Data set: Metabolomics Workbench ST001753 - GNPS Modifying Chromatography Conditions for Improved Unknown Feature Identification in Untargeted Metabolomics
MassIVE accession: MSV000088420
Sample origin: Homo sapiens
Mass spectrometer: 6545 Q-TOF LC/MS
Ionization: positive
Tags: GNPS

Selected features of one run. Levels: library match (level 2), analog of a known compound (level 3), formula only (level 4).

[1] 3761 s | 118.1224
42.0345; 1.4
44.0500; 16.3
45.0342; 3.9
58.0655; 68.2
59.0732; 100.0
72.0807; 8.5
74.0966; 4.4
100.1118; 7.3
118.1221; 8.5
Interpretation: Composition C6H16NO+; not identified further. (p = 1.00).
Assigned peaks: m/z 44.0500 C2H6N+ | m/z 58.0655 C3H8N+ | m/z 72.0807 C4H10N+ | m/z 74.0966 C4H12N+ | m/z 100.1118 C6H14N+ | m/z 118.1221 C6H16NO+ precursor

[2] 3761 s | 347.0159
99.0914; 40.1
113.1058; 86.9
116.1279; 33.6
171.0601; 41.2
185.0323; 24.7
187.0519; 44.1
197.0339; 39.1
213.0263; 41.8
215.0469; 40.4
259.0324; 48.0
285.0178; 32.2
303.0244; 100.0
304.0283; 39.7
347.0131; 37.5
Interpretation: No confident match or formula.

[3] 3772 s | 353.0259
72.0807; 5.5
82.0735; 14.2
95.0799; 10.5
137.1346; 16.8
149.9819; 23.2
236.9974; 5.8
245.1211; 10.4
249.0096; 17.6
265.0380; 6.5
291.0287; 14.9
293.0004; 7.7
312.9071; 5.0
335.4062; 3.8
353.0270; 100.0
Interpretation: Unknown.

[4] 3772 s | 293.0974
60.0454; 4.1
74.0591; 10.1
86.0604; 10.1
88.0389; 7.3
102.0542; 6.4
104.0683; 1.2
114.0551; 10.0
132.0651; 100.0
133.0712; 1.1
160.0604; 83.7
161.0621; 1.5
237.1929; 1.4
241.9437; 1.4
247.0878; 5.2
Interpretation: [M+H]+ of EDTA (C10H16N2O8); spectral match. O=C(O)CN(CCN(CC(=O)O)CC(=O)O)CC(=O)O.
Assigned peaks: m/z 74.0591 C3H8NO+ | m/z 86.0604 C4H8NO+ | m/z 88.0389 C3H6NO2+ | m/z 102.0542 C4H8NO2+ | m/z 114.0551 C5H8NO2+ | m/z 132.0651 C5H10NO3+ | m/z 160.0604 C6H10NO4+ from *CCN(CC(=O)O)CC(=O)O

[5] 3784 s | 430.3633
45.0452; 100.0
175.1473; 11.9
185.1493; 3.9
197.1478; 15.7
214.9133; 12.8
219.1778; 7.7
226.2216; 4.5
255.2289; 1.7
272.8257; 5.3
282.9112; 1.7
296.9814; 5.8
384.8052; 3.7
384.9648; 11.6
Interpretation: No annotation.

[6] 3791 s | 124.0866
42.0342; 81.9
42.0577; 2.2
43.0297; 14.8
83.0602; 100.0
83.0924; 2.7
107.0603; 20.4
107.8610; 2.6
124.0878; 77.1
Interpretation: Composition C6H10N3+; not identified further. (p = 1.00).
Assigned peaks: m/z 42.0342 C2H4N+ | m/z 83.0602 C4H7N2+ | m/z 107.0603 C6H7N2+ | m/z 124.0878 C6H10N3+ precursor

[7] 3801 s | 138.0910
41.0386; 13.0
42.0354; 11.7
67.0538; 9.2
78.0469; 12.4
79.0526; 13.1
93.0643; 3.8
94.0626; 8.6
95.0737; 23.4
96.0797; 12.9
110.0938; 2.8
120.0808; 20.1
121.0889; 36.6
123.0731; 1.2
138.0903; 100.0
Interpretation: Ion C8H12NO+, likely [M+H]+ of C8H11NO; structure open. (p = 0.71).
Assigned peaks: m/z 41.0386 C3H5+ | m/z 67.0538 C5H7+ | m/z 78.0469 C6H6+• | m/z 96.0797 C6H10N+ | m/z 120.0808 C8H10N+ | m/z 121.0889 C8H11N+• | m/z 138.0903 C8H12NO+ precursor
Structure candidates, most likely first: 2,4,6-Trimethylpyridine 1-oxide, Cc1cc(C)[n+]([O-])c(C)c1 as [M+H]+ 0.25 | 1-hydroxy-2,4,5-trimethylpyridin-1-ium, Cc1cc(C)[n+](O)cc1C as [M]+ 0.13 | 1-hydroxy-2,3,6-trimethylpyridin-1-ium, Cc1ccc(C)[n+](O)c1C as [M]+ 0.09 | 1-hydroxy-2,3,4-trimethylpyridin-1-ium, Cc1cc[n+](O)c(C)c1C as [M]+ 0.07 | 2,3,5-trimethyl-1-oxidopyridin-1-ium, Cc1cc(C)c(C)[n+]([O-])c1 as [M+H]+ 0.04 | something else 0.42

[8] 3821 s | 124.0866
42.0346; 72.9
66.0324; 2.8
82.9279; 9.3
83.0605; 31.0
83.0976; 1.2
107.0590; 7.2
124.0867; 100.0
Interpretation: Composition C6H10N3+; not identified further. (p = 1.00).
Assigned peaks: m/z 42.0346 C2H4N+ | m/z 83.0605 C4H7N2+ | m/z 124.0867 C6H10N3+ precursor

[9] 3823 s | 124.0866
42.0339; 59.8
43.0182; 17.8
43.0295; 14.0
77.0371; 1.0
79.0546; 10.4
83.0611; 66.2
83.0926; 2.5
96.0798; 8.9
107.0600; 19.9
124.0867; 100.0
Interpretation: Composition C6H10N3+; not identified further. (p = 1.00).
Assigned peaks: m/z 42.0339 C2H4N+ | m/z 83.0611 C4H7N2+ | m/z 107.0600 C6H7N2+ | m/z 124.0867 C6H10N3+ precursor

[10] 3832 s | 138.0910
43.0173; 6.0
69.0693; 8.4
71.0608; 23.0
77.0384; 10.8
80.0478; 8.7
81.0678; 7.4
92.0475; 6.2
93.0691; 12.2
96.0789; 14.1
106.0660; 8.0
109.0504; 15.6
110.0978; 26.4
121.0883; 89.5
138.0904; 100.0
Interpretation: Ion C8H12NO+, likely [M+H]+ of C8H11NO; structure open. (p = 0.96).
Assigned peaks: m/z 43.0173 C2H3O+ | m/z 69.0693 C5H9+ | m/z 77.0384 C6H5+ | m/z 93.0691 C7H9+ | m/z 121.0883 C8H11N+• | m/z 138.0904 C8H12NO+ precursor

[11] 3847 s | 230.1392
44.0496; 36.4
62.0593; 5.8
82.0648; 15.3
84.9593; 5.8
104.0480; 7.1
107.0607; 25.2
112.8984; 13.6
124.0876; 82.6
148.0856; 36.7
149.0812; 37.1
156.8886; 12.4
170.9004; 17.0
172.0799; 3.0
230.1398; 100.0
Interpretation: Composition C12H16N5+; not identified further. (p = 0.94).
Assigned peaks: m/z 44.0496 C2H6N+ | m/z 82.0648 C5H8N+ | m/z 107.0607 C6H7N2+ | m/z 124.0876 C6H10N3+ | m/z 149.0812 C7H9N4+ | m/z 230.1398 C12H16N5+ precursor

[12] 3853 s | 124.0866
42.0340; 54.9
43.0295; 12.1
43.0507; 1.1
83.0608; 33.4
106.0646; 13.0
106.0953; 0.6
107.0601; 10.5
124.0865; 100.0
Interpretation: Composition C6H10N3+; not identified further. (p = 1.00).
Assigned peaks: m/z 42.0340 C2H4N+ | m/z 83.0608 C4H7N2+ | m/z 107.0601 C6H7N2+ | m/z 124.0865 C6H10N3+ precursor

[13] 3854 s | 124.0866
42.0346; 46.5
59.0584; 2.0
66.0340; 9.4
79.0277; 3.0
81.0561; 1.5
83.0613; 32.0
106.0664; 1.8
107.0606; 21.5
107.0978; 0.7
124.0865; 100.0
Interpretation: Composition C6H10N3+; not identified further. (p = 1.00).
Assigned peaks: m/z 42.0346 C2H4N+ | m/z 66.0340 C4H4N+ | m/z 107.0606 C6H7N2+ | m/z 124.0865 C6H10N3+ precursor

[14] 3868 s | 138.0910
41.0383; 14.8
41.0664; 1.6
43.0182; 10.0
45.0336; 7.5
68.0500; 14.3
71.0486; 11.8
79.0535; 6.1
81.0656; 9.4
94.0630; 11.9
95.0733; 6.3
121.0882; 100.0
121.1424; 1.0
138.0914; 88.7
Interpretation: Composition C8H12NO+; not identified further. (p = 1.00).
Assigned peaks: m/z 41.0383 C3H5+ | m/z 43.0182 C2H3O+ | m/z 45.0336 C2H5O+ | m/z 68.0500 C4H6N+ | m/z 71.0486 C4H7O+ | m/z 79.0535 C6H7+ | m/z 121.0882 C8H11N+• | m/z 138.0914 C8H12NO+ precursor
Structure candidates, most likely first: 1-hydroxy-3,4,5-trimethylpyridin-1-ium, Cc1c[n+](O)cc(C)c1C as [M]+ 0.12 | 2,4,6-Trimethylpyridine 1-oxide, Cc1cc(C)[n+]([O-])c(C)c1 as [M+H]+ 0.10 | 1-hydroxy-2,4,5-trimethylpyridin-1-ium, Cc1cc(C)[n+](O)cc1C as [M]+ 0.07 | 1-hydroxy-2,3,6-trimethylpyridin-1-ium, Cc1ccc(C)[n+](O)c1C as [M]+ 0.07 | something else 0.64

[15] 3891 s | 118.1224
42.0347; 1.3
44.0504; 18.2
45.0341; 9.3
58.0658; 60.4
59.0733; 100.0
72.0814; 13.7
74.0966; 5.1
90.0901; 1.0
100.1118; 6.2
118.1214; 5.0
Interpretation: Composition C6H16NO+; not identified further. Likely class: Organonitrogen compounds. (p = 1.00).
Assigned peaks: m/z 44.0504 C2H6N+ | m/z 45.0341 C2H5O+ | m/z 58.0658 C3H8N+ | m/z 72.0814 C4H10N+ | m/z 74.0966 C4H12N+ | m/z 100.1118 C6H14N+ | m/z 118.1214 C6H16NO+ precursor

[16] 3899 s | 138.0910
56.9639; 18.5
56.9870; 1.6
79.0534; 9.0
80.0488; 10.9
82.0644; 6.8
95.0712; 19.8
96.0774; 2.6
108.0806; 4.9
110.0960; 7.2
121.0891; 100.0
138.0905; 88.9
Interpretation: Composition C8H12NO+; not identified further. (p = 0.99).
Assigned peaks: m/z 79.0534 C6H7+ | m/z 80.0488 C5H6N+ | m/z 82.0644 C5H8N+ | m/z 108.0806 C7H10N+ | m/z 110.0960 C7H12N+ | m/z 121.0891 C8H11N+• | m/z 138.0905 C8H12NO+ precursor
Structure candidates, most likely first: 2,4,6-Trimethylpyridine 1-oxide, Cc1cc(C)[n+]([O-])c(C)c1 as [M+H]+ 0.17 | 1-hydroxy-3,4,5-trimethylpyridin-1-ium, Cc1c[n+](O)cc(C)c1C as [M]+ 0.09 | 1-hydroxy-2,3,4-trimethylpyridin-1-ium, Cc1cc[n+](O)c(C)c1C as [M]+ 0.09 | 1-hydroxy-2,3,6-trimethylpyridin-1-ium, Cc1ccc(C)[n+](O)c1C as [M]+ 0.08 | 2,4,5-trimethyl-1-oxidopyridin-1-ium, Cc1cc(C)[n+]([O-])cc1C as [M+H]+ 0.04 | something else 0.53

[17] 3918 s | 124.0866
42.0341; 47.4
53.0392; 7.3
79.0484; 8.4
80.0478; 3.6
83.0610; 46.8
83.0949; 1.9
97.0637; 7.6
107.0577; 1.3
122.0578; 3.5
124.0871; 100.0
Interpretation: Composition C6H10N3+; not identified further. (p = 1.00).
Assigned peaks: m/z 42.0341 C2H4N+ | m/z 53.0392 C4H5+ | m/z 83.0610 C4H7N2+ | m/z 124.0871 C6H10N3+ precursor

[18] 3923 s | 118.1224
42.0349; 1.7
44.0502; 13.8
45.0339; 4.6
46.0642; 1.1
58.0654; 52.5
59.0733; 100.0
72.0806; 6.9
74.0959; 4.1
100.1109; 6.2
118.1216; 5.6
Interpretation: Composition C6H16NO+; not identified further. Likely class: Organonitrogen compounds. (p = 1.00).
Assigned peaks: m/z 44.0502 C2H6N+ | m/z 45.0339 C2H5O+ | m/z 58.0654 C3H8N+ | m/z 72.0806 C4H10N+ | m/z 74.0959 C4H12N+ | m/z 100.1109 C6H14N+ | m/z 118.1216 C6H16NO+ precursor

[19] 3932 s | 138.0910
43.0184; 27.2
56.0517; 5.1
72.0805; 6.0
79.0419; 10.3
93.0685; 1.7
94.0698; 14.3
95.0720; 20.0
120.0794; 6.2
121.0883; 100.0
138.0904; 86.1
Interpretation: Ion C8H12NO+, likely [M+H]+ of C8H11NO; structure open. (p = 0.71).
Assigned peaks: m/z 43.0184 C2H3O+ | m/z 72.0805 C4H10N+ | m/z 79.0419 C5H5N+• | m/z 121.0883 C8H11N+• | m/z 138.0904 C8H12NO+ precursor
Structure candidates, most likely first: 2,4,6-Trimethylpyridine 1-oxide, Cc1cc(C)[n+]([O-])c(C)c1 as [M+H]+ 0.25 | 1-hydroxy-2,4,5-trimethylpyridin-1-ium, Cc1cc(C)[n+](O)cc1C as [M]+ 0.13 | 1-hydroxy-2,3,6-trimethylpyridin-1-ium, Cc1ccc(C)[n+](O)c1C as [M]+ 0.09 | 1-hydroxy-2,3,4-trimethylpyridin-1-ium, Cc1cc[n+](O)c(C)c1C as [M]+ 0.07 | 2,3,5-trimethyl-1-oxidopyridin-1-ium, Cc1cc(C)c(C)[n+]([O-])c1 as [M+H]+ 0.04 | something else 0.42

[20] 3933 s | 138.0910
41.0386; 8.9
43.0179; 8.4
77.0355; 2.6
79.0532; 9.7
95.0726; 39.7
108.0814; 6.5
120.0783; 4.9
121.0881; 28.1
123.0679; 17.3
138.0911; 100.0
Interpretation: Composition C8H12NO+; not identified further. (p = 1.00).
Assigned peaks: m/z 41.0386 C3H5+ | m/z 43.0179 C2H3O+ | m/z 79.0532 C6H7+ | m/z 108.0814 C7H10N+ | m/z 121.0881 C8H11N+• | m/z 123.0679 C7H9NO+• | m/z 138.0911 C8H12NO+ precursor
Structure candidates for C8H12NO [M]+, most likely first: 1-hydroxy-2,3,6-trimethylpyridin-1-ium, Cc1ccc(C)[n+](O)c1C 0.08 | 1-hydroxy-3,4,5-trimethylpyridin-1-ium, Cc1c[n+](O)cc(C)c1C 0.07 | 1-hydroxy-2,4,5-trimethylpyridin-1-ium, Cc1cc(C)[n+](O)cc1C 0.06 | 1-hydroxy-2,4,6-trimethylpyridin-1-ium, Cc1cc(C)[n+](O)c(C)c1 0.06 | 1-hydroxy-2,3,4-trimethylpyridin-1-ium, Cc1cc[n+](O)c(C)c1C 0.05 | something else 0.68

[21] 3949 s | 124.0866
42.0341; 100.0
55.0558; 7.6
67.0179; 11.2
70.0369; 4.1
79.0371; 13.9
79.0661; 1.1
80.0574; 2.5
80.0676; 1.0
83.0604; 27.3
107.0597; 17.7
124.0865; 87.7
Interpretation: Ion C6H10N3+, likely [M+H]+ of C6H9N3; structure open. (p = 0.96).
Assigned peaks: m/z 42.0341 C2H4N+ | m/z 83.0604 C4H7N2+ | m/z 107.0597 C6H7N2+ | m/z 124.0865 C6H10N3+ precursor
Structure candidates for C6H9N3 [M+H]+, most likely first: 2,4,6-trimethyl-1,3,5-triazine, Cc1nc(C)nc(C)n1 0.11 | Cyanomethine, Cc1cc(N)nc(C)n1 0.09 | 2,5-dimethylpyrimidin-4-amine, Cc1ncc(C)c(N)n1 0.03 | something else 0.77

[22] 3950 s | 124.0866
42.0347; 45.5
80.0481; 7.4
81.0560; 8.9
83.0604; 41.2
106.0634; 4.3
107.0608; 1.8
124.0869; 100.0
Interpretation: Composition C6H10N3+; not identified further. (p = 1.00).
Assigned peaks: m/z 42.0347 C2H4N+ | m/z 83.0604 C4H7N2+ | m/z 124.0869 C6H10N3+ precursor

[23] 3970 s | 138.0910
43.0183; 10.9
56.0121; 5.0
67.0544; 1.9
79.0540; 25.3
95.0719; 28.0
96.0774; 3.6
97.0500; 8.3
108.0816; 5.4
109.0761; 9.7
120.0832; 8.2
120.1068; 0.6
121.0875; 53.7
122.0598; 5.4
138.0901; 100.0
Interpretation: Ion C8H12NO+, likely [M+H]+ of C8H11NO; structure open. (p = 0.71).
Assigned peaks: m/z 43.0183 C2H3O+ | m/z 56.0121 C2H2NO+ | m/z 79.0540 C6H7+ | m/z 121.0875 C8H11N+• | m/z 122.0598 C7H8NO+ | m/z 138.0901 C8H12NO+ precursor
Structure candidates, most likely first: 2,4,6-Trimethylpyridine 1-oxide, Cc1cc(C)[n+]([O-])c(C)c1 as [M+H]+ 0.25 | 1-hydroxy-2,4,5-trimethylpyridin-1-ium, Cc1cc(C)[n+](O)cc1C as [M]+ 0.13 | 1-hydroxy-2,3,6-trimethylpyridin-1-ium, Cc1ccc(C)[n+](O)c1C as [M]+ 0.09 | 1-hydroxy-2,3,4-trimethylpyridin-1-ium, Cc1cc[n+](O)c(C)c1C as [M]+ 0.07 | 2,3,5-trimethyl-1-oxidopyridin-1-ium, Cc1cc(C)c(C)[n+]([O-])c1 as [M+H]+ 0.04 | something else 0.42

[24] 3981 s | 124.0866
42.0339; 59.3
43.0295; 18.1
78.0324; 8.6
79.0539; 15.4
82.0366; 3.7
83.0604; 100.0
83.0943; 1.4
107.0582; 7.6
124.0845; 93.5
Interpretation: Unassigned.

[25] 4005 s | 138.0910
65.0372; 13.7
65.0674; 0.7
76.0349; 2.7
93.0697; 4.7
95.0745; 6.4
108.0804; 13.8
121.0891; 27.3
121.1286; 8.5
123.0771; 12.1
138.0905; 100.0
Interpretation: Ion C8H12NO+, likely [M+H]+ of C8H11NO; structure open. (p = 0.95).
Assigned peaks: m/z 93.0697 C7H9+ | m/z 108.0804 C7H10N+ | m/z 121.0891 C8H11N+• | m/z 138.0905 C8H12NO+ precursor
Structure candidates for C8H11NO [M+H]+, most likely first: 1-hydroxy-2-prop-2-enyl-4H-pyridine, C=CCC1=CCC=CN1O 0.12 | something else 0.88

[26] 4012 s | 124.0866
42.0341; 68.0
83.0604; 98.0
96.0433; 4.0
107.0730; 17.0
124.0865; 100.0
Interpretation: Composition C6H10N3+; not identified further. (p = 1.00).
Assigned peaks: m/z 42.0341 C2H4N+ | m/z 83.0604 C4H7N2+ | m/z 124.0865 C6H10N3+ precursor

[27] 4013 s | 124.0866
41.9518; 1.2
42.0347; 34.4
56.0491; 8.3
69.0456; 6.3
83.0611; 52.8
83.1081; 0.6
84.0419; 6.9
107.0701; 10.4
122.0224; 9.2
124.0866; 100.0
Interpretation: Composition C6H10N3+; not identified further. (p = 1.00).
Assigned peaks: m/z 42.0347 C2H4N+ | m/z 56.0491 C3H6N+ | m/z 69.0456 C3H5N2+ | m/z 83.0611 C4H7N2+ | m/z 124.0866 C6H10N3+ precursor

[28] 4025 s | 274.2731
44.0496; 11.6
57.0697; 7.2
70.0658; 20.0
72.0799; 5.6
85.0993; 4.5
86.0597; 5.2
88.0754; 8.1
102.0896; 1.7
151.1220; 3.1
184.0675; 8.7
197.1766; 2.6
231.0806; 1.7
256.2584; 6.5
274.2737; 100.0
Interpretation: Ion C16H36NO2+, likely [M+H]+ of C16H35NO2; structure open. (p = 0.91).
Assigned peaks: m/z 44.0496 C2H6N+ | m/z 57.0697 C4H9+ | m/z 70.0658 C4H8N+ | m/z 72.0799 C4H10N+ | m/z 86.0597 C4H8NO+ | m/z 88.0754 C4H10NO+ | m/z 274.2737 C16H36NO2+ precursor
Structure candidates, most likely first: Lauryldiethanolamine, CCCCCCCCCCCCN(CCO)CCO as [M+H]+ 0.39 | Palmitic acid, CCCCCCCCCCCCCCCC(=O)O as [M+NH4]+ 0.11 | something else 0.50

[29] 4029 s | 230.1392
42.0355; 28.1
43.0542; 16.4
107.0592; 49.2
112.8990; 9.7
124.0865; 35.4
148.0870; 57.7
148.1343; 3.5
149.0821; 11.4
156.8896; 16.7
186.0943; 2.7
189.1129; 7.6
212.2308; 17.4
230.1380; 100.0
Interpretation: Composition C12H16N5+; not identified further. (p = 1.00).
Assigned peaks: m/z 43.0542 C3H7+ | m/z 107.0592 C6H7N2+ | m/z 124.0865 C6H10N3+ | m/z 148.0870 C8H10N3+ | m/z 149.0821 C7H9N4+ | m/z 189.1129 C10H13N4+ | m/z 230.1380 C12H16N5+ precursor

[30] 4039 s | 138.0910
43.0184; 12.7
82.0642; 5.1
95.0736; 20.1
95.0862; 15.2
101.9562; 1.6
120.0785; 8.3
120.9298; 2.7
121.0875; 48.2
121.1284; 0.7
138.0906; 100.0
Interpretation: Ion C8H12NO+, likely [M+H]+ of C8H11NO; structure open. (p = 0.71).
Assigned peaks: m/z 43.0184 C2H3O+ | m/z 82.0642 C5H8N+ | m/z 95.0862 C7H11+ | m/z 121.0875 C8H11N+• | m/z 138.0906 C8H12NO+ precursor
Structure candidates, most likely first: 2,4,6-Trimethylpyridine 1-oxide, Cc1cc(C)[n+]([O-])c(C)c1 as [M+H]+ 0.25 | 1-hydroxy-2,4,5-trimethylpyridin-1-ium, Cc1cc(C)[n+](O)cc1C as [M]+ 0.13 | 1-hydroxy-2,3,6-trimethylpyridin-1-ium, Cc1ccc(C)[n+](O)c1C as [M]+ 0.09 | 1-hydroxy-2,3,4-trimethylpyridin-1-ium, Cc1cc[n+](O)c(C)c1C as [M]+ 0.07 | 2,3,5-trimethyl-1-oxidopyridin-1-ium, Cc1cc(C)c(C)[n+]([O-])c1 as [M+H]+ 0.04 | something else 0.42
